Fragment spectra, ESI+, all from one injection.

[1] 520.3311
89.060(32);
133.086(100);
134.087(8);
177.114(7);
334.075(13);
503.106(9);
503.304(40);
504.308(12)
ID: C22H46O12, seen as [M+NH4]+; assigned to undecaethylene glycol, OCCOCCOCCOCCOCCOCCOCCOCCOCCOCCOCCO. RT 64 s.
Chance of each structure for C22H46O12 [M+NH4]+: undecaethylene glycol, OCCOCCOCCOCCOCCOCCOCCOCCOCCOCCOCCO: 91%; something else: 9%
Peak formulas, by exact mass: 503.304: C22H47O12+ loss of NH3; 133.086: C6H13O3+ (piece *CCOCCOCCO); 89.060: C4H9O2+ (piece *CCOCCO)

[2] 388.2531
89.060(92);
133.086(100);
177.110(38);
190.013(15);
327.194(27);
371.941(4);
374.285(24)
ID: [M+NH4]+ of C16H34O9: Octaethylene glycol, OCCOCCOCCOCCOCCOCCOCCOCCO, or an isomer much like it. RT 68 s.
Chance of each structure for C16H34O9 [M+NH4]+: Octaethylene glycol, OCCOCCOCCOCCOCCOCCOCCOCCO: 43%; something else: 57%
Peak formulas, by exact mass: 133.086: C6H13O3+; 89.060: C4H9O2+

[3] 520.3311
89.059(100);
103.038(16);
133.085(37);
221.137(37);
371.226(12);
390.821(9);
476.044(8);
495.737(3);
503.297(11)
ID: C22H46O12, seen as [M+NH4]+; assigned to undecaethylene glycol, OCCOCCOCCOCCOCCOCCOCCOCCOCCOCCOCCO. Class: Organooxygen compounds. RT 69 s.
Chance of each structure for C22H46O12 [M+NH4]+: undecaethylene glycol, OCCOCCOCCOCCOCCOCCOCCOCCOCCOCCOCCO: 90%; something else: 10%
Peak formulas, by exact mass: 371.226: C16H35O9+ (piece *OCCOCCOCCOCCOCCOCCOCCOCCO); 221.137: C10H21O5+ (piece *CCOCCOCCOCCOCCO); 133.085: C6H13O3+ (piece *CCOCCOCCO); 89.059: C4H9O2+ (piece *CCOCCO)

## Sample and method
Organism or sample type: Tolypocladium inflatum
Mass spectrometer: 6545 Q-TOF LC/MS
Preparation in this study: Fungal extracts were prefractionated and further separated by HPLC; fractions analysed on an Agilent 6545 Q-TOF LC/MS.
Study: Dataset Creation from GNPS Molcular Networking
